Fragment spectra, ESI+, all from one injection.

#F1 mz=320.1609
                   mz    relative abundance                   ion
              143.037                   181            C9H5NO+•
              146.060                    69             C9H8NO+
              159.032                   745           C9H5NO2+•
              160.034                    58
              174.055                  1000           C10H8NO2+
              175.058                   105
              177.043                   239           C9H7NO3+•
              192.098                    44          C6H14N3O4+
Assignment: Level 4: C16H21N3O4 | [M+H]+. It comes off at 3.8 min.

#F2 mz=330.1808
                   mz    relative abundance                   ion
              114.055                    40            C5H8NO2+
              125.071                   605            C6H9N2O+
              130.065                    46              C9H8N+
              143.075                    81
              144.080                    65
              156.082                    71            C11H10N+
              158.096                  1000            C11H12N+
              159.099                   129
              168.081                   246            C12H10N+
              169.084                    40
              170.059                    87
              170.095                    52
              171.076                   256          C7H11N2O3+
              184.075                    47           C12H10NO+
              185.107                   223           C12H13N2+
              196.076                   100           C13H10NO+
Assignment: C18H24N3O3+; most likely C18H23N3O3 as [M+H]+. No structure assigned. (p = 0.95). It comes off at 3.9 min.
Ranked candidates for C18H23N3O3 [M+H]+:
- CC1NC(C(=O)NC(C(=O)O)C(C)C)Cc2c1[nH]c1ccccc21 (in silico), p=22%
- something else, p=78%

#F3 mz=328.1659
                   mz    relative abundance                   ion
               70.065                    43              C4H8N+
              114.056                    88            C5H8NO2+
              116.070                    44           C5H10NO2+
              125.071                   607            C6H9N2O+
              126.076                    40
              130.065                    40              C9H8N+
              143.074                   122            C10H9N+•
              144.080                    81
              156.080                    73
              158.096                  1000            C11H12N+
              159.099                   114
              168.081                   274            C12H10N+
              170.060                    60            C11H8NO+
              170.096                    63            C12H12N+
              171.076                   314          C7H11N2O3+
              184.077                    56           C12H10NO+
              185.107                   246           C12H13N2+
              196.074                   107
              299.153                    76
Assignment: C18H22N3O3+; most likely C18H21N3O3 as [M+H]+. No structure assigned. Likely class: Harmala alkaloids. (p = 1.00). It comes off at 3.9 min.
Ranked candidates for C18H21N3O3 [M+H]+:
- CC1NC(C(=O)N2CCCC2C(=O)O)Cc2c1[nH]c1ccccc21 (in silico), p=17%
- something else, p=83%

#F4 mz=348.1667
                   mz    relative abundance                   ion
               86.072                    78             C3H8N3+
               87.080                   147             C5H11O+
              112.087                    59            C5H10N3+
              143.037                    97
              144.044                    71             C9H6NO+
              159.032                   396           C9H5NO2+•
              174.055                  1000           C10H8NO2+
              175.058                   102
              177.042                   143           C9H7NO3+•
              201.098                   101          C7H13N4O3+
              317.148                    67
              348.166                    99           precursor
Assignment: C16H22N5O4+; most likely C16H21N5O4 as [M+H]+. No structure assigned. (p = 0.99). It comes off at 4.0 min.

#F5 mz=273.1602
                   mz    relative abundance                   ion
              130.065                   220              C9H8N+
              143.071                    67
              144.081                   649            C10H10N+
              145.084                    74
              154.065                   211             C11H8N+
              155.072                    77
              156.081                   184            C11H10N+
              167.072                    71
              168.081                  1000            C12H10N+
              169.085                   143
              170.097                    98            C12H12N+
              181.088                   157           C13H11N+•
              182.096                   132 C13H12N+ (C3H9NO2 lost)
              196.078                   111
              196.112                   736 C14H14N+ (C2H7NO2 lost)
              197.117                   110
              198.127                    81 C14H16N+ (C2H5NO2 lost)
              200.143                   361 C14H18N+ (C2H3NO2 lost)
              210.128                   177 C15H16N+ (CH5NO2 lost)
              213.078                   106         C13H11NO2+•
              214.086                   201 C13H12NO2+ (C3H9N lost)
              256.134                   276 C16H18NO2+ (NH3 lost)
Assignment: C16H21N2O2+; most likely C16H20N2O2 as [M+H]+. No structure assigned. (p = 0.99). It comes off at 4.1 min.
Ranked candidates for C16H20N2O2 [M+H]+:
- CC(C)CC1NC(C(=O)O)Cc2c1[nH]c1ccccc21, p=25%
- CCCCC1NC(C(=O)O)Cc2c1[nH]c1ccccc21, p=6%
- CC(C)=CCc1[nH]c2ccccc2c1CC(N)C(=O)O, p=4%
- something else, p=65%

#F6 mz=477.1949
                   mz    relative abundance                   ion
              120.079                    69
              131.000                    61
              167.027                    52
              175.037                    50
              201.006                    56
              203.051                    68
              215.055                    63            C9H11O6+
              231.020                    54
              317.085                  1000         C11H18NaO9+
              318.099                    92
              319.087                    73
              335.099                   246          C13H19O10+
              345.157                    62
              477.194                   616           precursor
Assignment: C19H34NaO12+; most likely C19H34O12 as [M+Na]+. No structure assigned. (p = 0.94). It comes off at 4.2 min.

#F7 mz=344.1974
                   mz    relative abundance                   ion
              113.107                    50            C6H13N2+
              130.064                    70              C9H8N+
              141.103                   135           C7H13N2O+
              143.073                    83
              144.081                    63            C10H10N+
              156.082                    45            C11H10N+
              158.097                  1000            C11H12N+
              159.099                    75
              168.081                   138            C12H10N+
              170.060                    52            C11H8NO+
              170.099                    94
              185.108                    74           C12H13N2+
              309.089                    54
Assignment: C19H26N3O3+; most likely C19H25N3O3 as [M+H]+. No structure assigned. (p = 0.97). It comes off at 4.3 min.
Ranked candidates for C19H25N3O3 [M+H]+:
- CC(C)CC(NC(=O)C1Cc2c([nH]c3ccccc23)C(C)N1)C(=O)O (in silico), p=8%
- CCC(C)C(NC(=O)C1Cc2c([nH]c3ccccc23)C(C)N1)C(=O)O (in silico), p=5%
- something else, p=87%

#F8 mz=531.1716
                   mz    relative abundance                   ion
              147.045                    60             C9H7O2+
              175.039                   310            C10H7O3+
              207.065                  1000           C11H11O4+
              208.069                   104
              225.076                    48           C11H13O5+
Assignment: Composition C23H31O14+; not identified further. (p = 1.00). It comes off at 4.4 min.

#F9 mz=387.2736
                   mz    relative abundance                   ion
              178.120                   218          C9H17NNaO+
              205.131                  1000        C10H18N2NaO+
              206.134                   111
Assignment: Composition C20H36N4NaO2+; not identified further. (p = 0.98). It comes off at 4.4 min.

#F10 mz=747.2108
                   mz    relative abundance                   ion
              177.055                   346            C10H9O3+
              178.059                    50
              329.087                    56           C14H17O9+
              523.143                  1000        C22H28NaO13+
              524.144                   179
              525.149                    53
              747.208                   110           precursor
Assignment: C33H40NaO18+; most likely C33H40O18 as [M+Na]+. No structure assigned. (p = 0.99). It comes off at 4.5 min.
Ranked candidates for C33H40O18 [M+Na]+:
- 2-Feruloyl-1-sinapoylgentiobiose, COc1cc(C=CC(=O)OC2C(OC(=O)C=Cc3cc(OC)c(O)c(OC)c3)OC(COC3OC(CO)C(O)C(O)C3O)C(O)C2O)ccc1O, p=14%
- something else, p=86%

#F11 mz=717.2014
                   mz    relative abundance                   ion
              177.054                   288            C10H9O3+
              199.037                    41          C10H8NaO3+
              321.098                    55           C16H17O7+
              339.108                    51           C16H19O8+
              347.096                    41        C12H20NaO10+
              523.142                  1000        C22H28NaO13+
              524.146                   244
              525.150                    62
              715.414                    47
              717.200                    94           precursor
Assignment: 1,2-Diferuloylgentiobiose, COc1cc(C=CC(=O)OC2OC(COC3OC(CO)C(O)C(O)C3O)C(O)C(O)C2OC(=O)C=Cc2ccc(O)c(OC)c2)ccc1O or a close isomer (C32H38O17, [M+Na]+). Likely class: Cinnamic acids and derivatives. (p = 0.92). It comes off at 4.5 min.

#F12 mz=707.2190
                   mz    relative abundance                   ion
              127.040                    48             C6H7O3+
              175.039                   121            C10H7O3+
              177.055                   343            C10H9O3+
              207.065                  1000           C11H11O4+
              208.069                   115
              351.107                    81           C17H19O8+
              369.119                    71           C17H21O9+
Assignment: Composition C33H39O17+; not identified further. (p = 0.96). It comes off at 4.7 min.
Ranked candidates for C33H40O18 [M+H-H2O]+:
- 2-Feruloyl-1-sinapoylgentiobiose, COc1cc(C=CC(=O)OC2C(OC(=O)C=Cc3cc(OC)c(O)c(OC)c3)OC(COC3OC(CO)C(O)C(O)C3O)C(O)C2O)ccc1O, p=6%
- Arillanin A, COc1cc(C=CC(=O)OC2C(O)C(CO)OC2(CO)OC2OC(COC(=O)C=Cc3cc(OC)c(O)c(OC)c3)C(O)C(O)C2O)ccc1O, p=4%
- COc1cc(C=CC(=O)OC2C(O)C(CO)OC(OC3(CO)OC(COC(=O)C=Cc4cc(OC)c(O)c(OC)c4)C(O)C3O)C2O)ccc1O, p=3%
- something else, p=87%

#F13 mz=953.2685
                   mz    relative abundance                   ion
              127.038                    42             C6H7O3+
              177.056                    53            C10H9O3+
              207.067                   371
              369.116                    62         C15H22NaO9+
              535.141                    74           C32H23O8+
              553.155                    63
              729.200                  1000        C33H38NaO17+
              730.204                   321
              731.203                    77
              759.212                   289
              760.208                   134         C32H40O21+•
              953.267                   239           precursor
Assignment: C44H50NaO22+; most likely C44H50O22 as [M+Na]+. No structure assigned. Likely class: Cinnamic acids and derivatives. (p = 0.95). It comes off at 4.7 min.
Ranked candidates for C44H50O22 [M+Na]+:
- 2-Feruloyl-1,2'-disinapoylgentiobiose, COc1cc(C=CC(=O)OC2C(OC(=O)C=Cc3cc(OC)c(O)c(OC)c3)OC(COC3OC(CO)C(O)C(O)C3OC(=O)C=Cc3cc(OC)c(O)c(OC)c3)C(O)C2O)ccc1O, p=21%
- COc1cc(C=CC(=O)OC2C(OC(=O)C=Cc3cc(OC)c(O)c(OC)c3)OC(COC3OC(COC(=O)C=Cc4cc(OC)c(O)c(OC)c4)C(O)C(O)C3O)C(O)C2O)ccc1O (in silico), p=5%
- COc1cc(C=CC(=O)OC2C(OCC3OC(OC(=O)C=Cc4cc(OC)c(O)c(OC)c4)C(OC(=O)C=Cc4cc(OC)c(O)c(OC)c4)C(O)C3O)OC(CO)C(O)C2O)ccc1O (in silico), p=4%
- something else, p=70%

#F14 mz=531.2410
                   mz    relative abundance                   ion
              185.042                    13          C6H10NaO5+
              215.053                    11          C7H12NaO6+
              237.147                    77         C12H22NaO3+
              238.150                    14
              317.085                   265         C11H18NaO9+
              318.088                    39
              335.095                   155        C11H20NaO10+
              336.099                    20
              399.198                    59         C18H32NaO8+
              400.202                    13
              531.241                  1000           precursor
Assignment: C23H40NaO12+; most likely C23H40O12 as [M+Na]+. No structure assigned. (p = 0.99). It comes off at 4.7 min.

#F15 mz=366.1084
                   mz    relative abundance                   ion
              203.054                    53
              206.081                    92          C11H12NO3+
              235.088                    59
              263.082                  1000         C16H11N2O2+
              264.087                   131
              281.091                   237
              291.073                    74
              309.089                   109
              366.107                    67           precursor
Assignment: C19H16N3O5+; most likely C19H15N3O5 as [M+H]+. No structure assigned. (p = 0.97). It comes off at 5.0 min.
Ranked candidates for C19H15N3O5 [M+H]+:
- O=C(O)CNC(=O)c1cc2c([nH]c3ccccc32)c(-c2ccc(CO)o2)n1 (in silico), p=18%
- something else, p=82%

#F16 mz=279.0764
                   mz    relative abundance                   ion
              205.076                  1000 C14H9N2+ (C2H2O3 lost)
              206.079                   167
              233.071                   605 C15H9N2O+ (CH2O2 lost)
              234.073                    90
              251.081                   153 C15H11N2O2+ (CO lost)
Assignment: C16H11N2O3+; most likely C16H10N2O3 as [M+H]+. No structure assigned. (p = 0.99). It comes off at 5.3 min.
Ranked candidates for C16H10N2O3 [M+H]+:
- 1-(furan-3-yl)-9H-pyrido[3,4-b]indole-3-carboxylic acid, O=C(O)c1cc2c([nH]c3ccccc32)c(-c2ccoc2)n1, p=17%
- Dehydroxymethylflazine, O=C(O)c1cc2c([nH]c3ccccc32)c(-c2ccco2)n1, p=15%
- something else, p=68%

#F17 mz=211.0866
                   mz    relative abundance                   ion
              140.050                    69
              166.066                    53 C12H8N+ (CH3NO lost)
              167.060                   250 C11H7N2+ (C2H4O lost)
              168.067                    80
              169.076                   940 C11H9N2+ (C2H2O lost)
              170.080                    52
              183.055                    49
              185.070                    61
              192.068                   132           C13H8N2+•
              193.076                  1000 C13H9N2+ (H2O lost)
              194.080                    93
              211.087                   892           precursor
Assignment: C13H10N2O, seen as [M+H]+. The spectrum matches 1-acetyl beta carboline, CC(=O)c1nccc2c1[nH]c1ccccc12 (MSI level 2). It comes off at 5.5 min.

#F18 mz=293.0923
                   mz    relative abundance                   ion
              192.084                    79
              193.085                    41
              219.092                   431 C15H11N2+ (C2H2O3 lost)
              229.070                    41
              247.088                  1000 C16H11N2O+ (CH2O2 lost)
              248.086                    84
              265.100                   151
              266.099                    42
Assignment: C17H13N2O3+; most likely C17H12N2O3 as [M+H]+. No structure assigned. (p = 0.98). It comes off at 5.5 min.
Ranked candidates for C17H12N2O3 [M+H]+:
- Cc1ccc(-c2nc(C(=O)O)cc3c2[nH]c2ccccc23)o1 (in silico), p=17%
- O=C(O)Cc1c2ccccc2n2c1[nH]c(=O)c1ccccc12, p=6%
- something else, p=77%

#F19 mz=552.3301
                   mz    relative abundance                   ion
              104.108                   183
              123.114                    51
              125.000                    93            C2H6O4P+
              184.073                  1000          C5H15NO4P+
              185.076                    60
              258.111                    61          C8H21NO6P+
              464.245                   225
              518.325                    52
Assignment: C26H51NO9P+; most likely C26H50NO9P as [M+H]+. No structure assigned. (p = 0.98). It comes off at 6.0 min.

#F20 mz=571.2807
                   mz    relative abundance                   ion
              201.055                   393            C12H9O3+
              202.059                    40
              286.144                  1000          C17H20NO3+
              287.148                   192
Assignment: Composition C34H39N2O6+; not identified further. (p = 1.00). It comes off at 6.2 min.

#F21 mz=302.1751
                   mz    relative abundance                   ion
               98.059                    96
              135.044                  1000             C8H7O2+
              136.049                    95
              149.059                   144
              183.081                    52            C13H11O+
Assignment: Composition C18H24NO3+; not identified further. (p = 0.94). It comes off at 6.4 min.

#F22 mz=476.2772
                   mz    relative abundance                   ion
               81.071                    75
               93.069                    87               C7H9+
               95.085                    87              C7H11+
               98.984                    96              H4O4P+
              105.070                    41               C8H9+
              107.086                    71              C8H11+
              109.101                    55              C8H13+
              121.101                    86              C9H13+
              133.102                    51             C10H13+
              135.117                    42             C10H15+
              149.133                    54             C11H17+
              159.116                    51
              161.132                    44
              173.020                    42
              184.072                    63
              261.221                    71            C18H29O+
              304.264                   240           C20H34NO+
              305.267                    79
              311.260                    50
              335.259                  1000           C21H35O3+
              336.261                   310
              337.265                    58
Assignment: Composition C23H43NO7P+; not identified further. (p = 1.00). It comes off at 6.6 min.

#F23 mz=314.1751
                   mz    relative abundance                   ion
              103.054                   251               C8H7+
              131.049                  1000              C9H7O+
              132.052                    91
              135.044                    62             C8H7O2+
              138.092                   169            C8H12NO+
              161.060                   349            C10H9O2+
              314.174                    87           precursor
Assignment: Composition C19H24NO3+; not identified further. (p = 1.00). It comes off at 6.6 min.

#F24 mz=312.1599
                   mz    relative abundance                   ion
              103.055                    41               C8H7+
              112.076                    62            C6H10NO+
              131.049                   169              C9H7O+
              141.070                   742              C11H9+
              142.073                    75
              161.059                    68
              169.065                  1000             C12H9O+
              170.068                    99
              197.060                   228            C13H9O2+
              199.075                   172           C13H11O2+
              227.070                   426 C14H11O3+ (C5H11N lost)
              228.077                    49
Assignment: Composition C19H22NO3+; not identified further. (p = 1.00). It comes off at 6.7 min.

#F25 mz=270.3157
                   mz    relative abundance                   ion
              156.175                    49            C10H22N+
              158.190                   378            C10H24N+
              159.194                    34
              270.316                  1000           precursor
Assignment: Composition C18H40N+; not identified further. (p = 1.00). It comes off at 6.8 min.

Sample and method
Source given for the study: food metagenome
Instrument: maXis
Preparation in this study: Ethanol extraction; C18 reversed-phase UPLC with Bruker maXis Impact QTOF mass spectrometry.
Run details: method: C18 RP-UPLC, Bruker maXis Impact QTOF; extract: ethanol; material: food
Title: ONR - Human Diet - QTOF
